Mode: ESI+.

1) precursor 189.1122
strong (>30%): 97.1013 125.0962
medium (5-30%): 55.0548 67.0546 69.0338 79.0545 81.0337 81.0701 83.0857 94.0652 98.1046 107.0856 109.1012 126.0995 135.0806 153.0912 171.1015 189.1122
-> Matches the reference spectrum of Azelaic acid. Formula C9H16O4, ion [M+H]+, structure O=C(O)CCCCCCCC(=O)O. Belongs to Fatty Acyls. Retention 2.9 min.

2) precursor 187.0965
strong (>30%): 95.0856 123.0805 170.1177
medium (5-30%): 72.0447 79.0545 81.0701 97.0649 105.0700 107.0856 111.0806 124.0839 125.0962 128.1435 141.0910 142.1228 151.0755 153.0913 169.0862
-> The ion is C9H15O4+. (p = 1.00). Retention 1.3 min.

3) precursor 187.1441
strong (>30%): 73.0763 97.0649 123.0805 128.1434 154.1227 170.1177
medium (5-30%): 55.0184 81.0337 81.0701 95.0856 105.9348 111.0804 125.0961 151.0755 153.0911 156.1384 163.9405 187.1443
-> The ion is C9H19N2O2+. (p = 0.99). Retention 1.3 min.

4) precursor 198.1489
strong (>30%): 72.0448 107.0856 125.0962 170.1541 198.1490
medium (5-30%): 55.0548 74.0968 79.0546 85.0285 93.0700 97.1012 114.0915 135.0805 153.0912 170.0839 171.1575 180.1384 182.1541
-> The ion is C11H20NO2+. (p = 1.00). Retention 2.8 min.

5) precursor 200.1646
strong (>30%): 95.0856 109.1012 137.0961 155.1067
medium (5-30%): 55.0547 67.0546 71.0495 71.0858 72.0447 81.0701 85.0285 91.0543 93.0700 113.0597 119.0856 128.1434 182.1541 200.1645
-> The ion is C11H22NO2+. (p = 0.99). Retention 3.2 min.

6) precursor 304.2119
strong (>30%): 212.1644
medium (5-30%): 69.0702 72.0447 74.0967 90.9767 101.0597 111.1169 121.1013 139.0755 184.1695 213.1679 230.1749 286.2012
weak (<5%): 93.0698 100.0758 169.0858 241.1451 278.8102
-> C15H30NO5+; most likely C15H29NO5 as [M+H]+. No structure assigned. Class: Fatty Acyls. (p = 0.98). Retention 3.0 min.
Possible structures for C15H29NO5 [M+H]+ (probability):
- CCN(CC)C(=O)CCCCCCC(=O)OCC(O)CO (in silico) 0.11
- other 0.89

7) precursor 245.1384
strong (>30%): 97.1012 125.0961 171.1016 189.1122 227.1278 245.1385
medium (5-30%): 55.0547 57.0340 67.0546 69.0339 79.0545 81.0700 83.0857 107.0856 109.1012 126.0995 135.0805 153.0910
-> The ion is C12H21O5+. (p = 1.00). Retention 2.8 min.

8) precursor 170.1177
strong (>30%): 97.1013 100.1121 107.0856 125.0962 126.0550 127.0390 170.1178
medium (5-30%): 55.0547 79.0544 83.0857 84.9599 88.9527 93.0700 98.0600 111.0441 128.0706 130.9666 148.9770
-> The ion is C9H16NO2+. (p = 1.00). Retention 1.6 min.

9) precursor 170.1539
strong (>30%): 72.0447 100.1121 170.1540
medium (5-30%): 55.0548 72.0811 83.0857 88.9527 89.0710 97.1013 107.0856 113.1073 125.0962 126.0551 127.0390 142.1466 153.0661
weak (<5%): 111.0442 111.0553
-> The ion is C10H20NO+. Possibly formed in the source. (p = 1.00). Retention 2.9 min.

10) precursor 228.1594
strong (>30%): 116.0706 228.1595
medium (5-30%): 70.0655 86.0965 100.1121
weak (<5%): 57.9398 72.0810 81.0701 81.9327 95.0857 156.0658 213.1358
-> C12H22NO3+; most likely C12H21NO3 as [M+H]+. No structure assigned. Class: Carboxylic acids and derivatives. (p = 0.79). Retention 1.1 min.

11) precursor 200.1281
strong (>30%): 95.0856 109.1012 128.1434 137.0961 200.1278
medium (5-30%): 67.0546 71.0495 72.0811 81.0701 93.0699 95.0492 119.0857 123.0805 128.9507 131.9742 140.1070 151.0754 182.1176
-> The ion is C10H18NO3+. (p = 0.99). Retention 3.0 min.

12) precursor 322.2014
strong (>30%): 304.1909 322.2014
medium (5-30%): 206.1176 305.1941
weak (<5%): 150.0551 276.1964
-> C18H28NO4+; most likely C18H27NO4 as [M+H]+. No structure assigned. (p = 0.73). Retention 2.8 min.
Possible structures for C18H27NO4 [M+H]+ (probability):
- 7-[5-[(E)-3-oxooct-1-enyl]-1,3-oxazol-4-yl]heptanoic acid, CCCCCC(=O)C=Cc1ocnc1CCCCCCC(=O)O 0.05
- 4-(10-carboxydecylamino)benzoic acid, O=C(O)CCCCCCCCCCNc1ccc(C(=O)O)cc1 0.05
- other 0.90

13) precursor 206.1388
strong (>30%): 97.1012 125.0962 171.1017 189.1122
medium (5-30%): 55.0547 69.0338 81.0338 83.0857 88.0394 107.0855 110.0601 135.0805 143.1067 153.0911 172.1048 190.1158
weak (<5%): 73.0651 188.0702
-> The ion is C9H20NO4+. (p = 1.00). Retention 2.9 min.

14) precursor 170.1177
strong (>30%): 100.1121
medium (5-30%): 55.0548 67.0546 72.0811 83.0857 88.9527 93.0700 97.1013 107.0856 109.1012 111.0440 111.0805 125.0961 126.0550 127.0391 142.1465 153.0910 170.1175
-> The ion is C9H16NO2+. (p = 1.00). Retention 2.4 min.

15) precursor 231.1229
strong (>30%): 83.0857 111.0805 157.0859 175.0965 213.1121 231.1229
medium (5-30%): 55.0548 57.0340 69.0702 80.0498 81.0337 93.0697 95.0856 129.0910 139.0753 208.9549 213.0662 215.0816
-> C11H19O5+; most likely C11H18O5 as [M+H]+. No structure assigned. (p = 0.82). Retention 2.1 min.
Possible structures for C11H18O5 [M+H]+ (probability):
- 8-(oxiran-2-ylmethoxy)-8-oxooctanoic acid, O=C(O)CCCCCCC(=O)OCC1CO1 0.29
- other 0.71

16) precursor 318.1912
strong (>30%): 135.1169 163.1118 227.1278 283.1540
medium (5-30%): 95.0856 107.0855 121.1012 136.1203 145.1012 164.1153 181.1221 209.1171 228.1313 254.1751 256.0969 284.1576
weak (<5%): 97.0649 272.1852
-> C15H28NO6+; most likely C15H24O6 as [M+NH4]+. No structure assigned. (p = 0.94). Retention 3.1 min.

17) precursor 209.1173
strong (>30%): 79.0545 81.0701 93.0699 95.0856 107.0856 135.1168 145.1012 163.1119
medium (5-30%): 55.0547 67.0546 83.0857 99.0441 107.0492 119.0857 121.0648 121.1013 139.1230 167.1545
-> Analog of Dihydroactinidiolide (CC1(C)CCCC2(C)OC(=O)C=C12); mass difference +27.9949, +CO. That gives C12H16O3 ([M+H]+). Treat the relationship as a lead only. Retention 3.4 min.

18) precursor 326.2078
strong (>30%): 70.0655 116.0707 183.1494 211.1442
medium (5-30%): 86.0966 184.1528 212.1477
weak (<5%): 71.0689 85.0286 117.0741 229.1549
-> C16H28N3O4+; most likely C16H27N3O4 as [M+H]+. No structure assigned. (p = 0.99). Retention 1.3 min.
Possible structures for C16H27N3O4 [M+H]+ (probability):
- Pro-Leu-Pro, CC(C)CC(NC(=O)C1CCCN1)C(=O)N1CCCC1C(=O)O 0.21
- Pro-Ile-Pro, CCC(C)C(NC(=O)C1CCCN1)C(=O)N1CCCC1C(=O)O 0.18
- other 0.61

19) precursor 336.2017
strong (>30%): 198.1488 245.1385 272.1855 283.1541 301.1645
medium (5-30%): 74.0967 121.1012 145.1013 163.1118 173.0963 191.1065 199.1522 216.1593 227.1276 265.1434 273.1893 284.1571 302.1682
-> The ion is C15H30NO7+. (p = 0.92). Retention 2.8 min.

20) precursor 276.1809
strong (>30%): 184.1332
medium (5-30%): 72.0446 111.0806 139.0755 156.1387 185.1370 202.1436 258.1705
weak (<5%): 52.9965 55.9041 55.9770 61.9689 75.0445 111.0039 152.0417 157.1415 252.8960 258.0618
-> C13H26NO5+; most likely C13H25NO5 as [M+H]+. No structure assigned. Class: Fatty Acyls. (p = 0.98). Retention 1.9 min.
Possible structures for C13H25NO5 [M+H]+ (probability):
- CN(C)C(=O)CCCCCCC(=O)OCC(O)CO (in silico) 0.19
- other 0.81

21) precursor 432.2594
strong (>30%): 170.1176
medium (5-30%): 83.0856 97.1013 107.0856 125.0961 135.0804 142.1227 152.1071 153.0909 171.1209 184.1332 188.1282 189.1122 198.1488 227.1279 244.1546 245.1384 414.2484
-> The ion is C21H38NO8+. (p = 0.93). Retention 3.5 min.

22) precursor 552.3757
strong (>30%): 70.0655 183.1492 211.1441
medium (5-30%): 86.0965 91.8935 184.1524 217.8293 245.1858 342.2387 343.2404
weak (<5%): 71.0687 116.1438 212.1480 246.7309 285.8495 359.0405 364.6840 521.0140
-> C28H50N5O6+; most likely C28H49N5O6 as [M+H]+. No structure assigned. (p = 0.97). Retention 3.1 min.

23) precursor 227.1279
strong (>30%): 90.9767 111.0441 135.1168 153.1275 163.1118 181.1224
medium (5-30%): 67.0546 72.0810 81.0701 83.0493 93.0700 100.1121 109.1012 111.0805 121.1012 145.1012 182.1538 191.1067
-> The ion is C12H19O4+. Possibly formed in the source. (p = 1.00). Retention 3.1 min.

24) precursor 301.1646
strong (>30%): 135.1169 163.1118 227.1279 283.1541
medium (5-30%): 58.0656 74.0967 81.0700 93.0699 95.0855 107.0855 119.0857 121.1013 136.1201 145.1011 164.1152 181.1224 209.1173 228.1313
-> C15H25O6+; most likely C15H24O6 as [M+H]+. No structure assigned. (p = 0.73). Retention 3.1 min.

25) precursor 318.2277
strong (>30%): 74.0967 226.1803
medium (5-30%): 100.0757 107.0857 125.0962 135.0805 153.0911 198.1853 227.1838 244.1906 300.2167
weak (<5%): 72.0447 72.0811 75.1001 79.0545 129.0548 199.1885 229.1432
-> C16H32NO5+; most likely C16H31NO5 as [M+H]+. No structure assigned. (p = 0.99). Retention 3.3 min.
Possible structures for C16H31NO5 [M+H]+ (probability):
- CCN(CC)C(=O)CCCCCCCC(=O)OCC(O)CO (in silico) 0.11
- other 0.89

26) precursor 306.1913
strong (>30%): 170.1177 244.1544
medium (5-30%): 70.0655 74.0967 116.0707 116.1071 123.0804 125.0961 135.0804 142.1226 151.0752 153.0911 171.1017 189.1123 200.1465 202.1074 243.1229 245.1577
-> The ion is C14H28NO6+. (p = 0.93). Retention 1.3 min.

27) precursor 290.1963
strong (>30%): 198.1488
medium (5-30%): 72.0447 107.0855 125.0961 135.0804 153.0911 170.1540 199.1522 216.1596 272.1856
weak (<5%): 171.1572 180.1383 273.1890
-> C14H28NO5+; most likely C14H27NO5 as [M+H]+. No structure assigned. (p = 1.00). Retention 2.7 min.
Possible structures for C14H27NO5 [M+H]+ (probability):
- CN(C)C(=O)CCCCCCCC(=O)OCC(O)CO (in silico) 0.12
- other 0.88

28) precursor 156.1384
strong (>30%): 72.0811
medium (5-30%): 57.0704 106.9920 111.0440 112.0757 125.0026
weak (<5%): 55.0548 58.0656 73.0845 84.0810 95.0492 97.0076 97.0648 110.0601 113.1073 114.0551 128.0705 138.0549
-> The ion is C9H18NO+. Possibly formed in the source. (p = 1.00). Retention 2.7 min.

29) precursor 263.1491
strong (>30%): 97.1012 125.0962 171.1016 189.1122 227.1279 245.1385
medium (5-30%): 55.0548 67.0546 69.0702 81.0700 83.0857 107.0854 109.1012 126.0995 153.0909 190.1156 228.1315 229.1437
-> Level 3: C12H22O6 | [M+H]+ | MG 9:1;O2 or isomer. Retention 2.7 min.

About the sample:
Sample origin: Homo sapiens
Acquired on: Q Exactive
Material: human milk
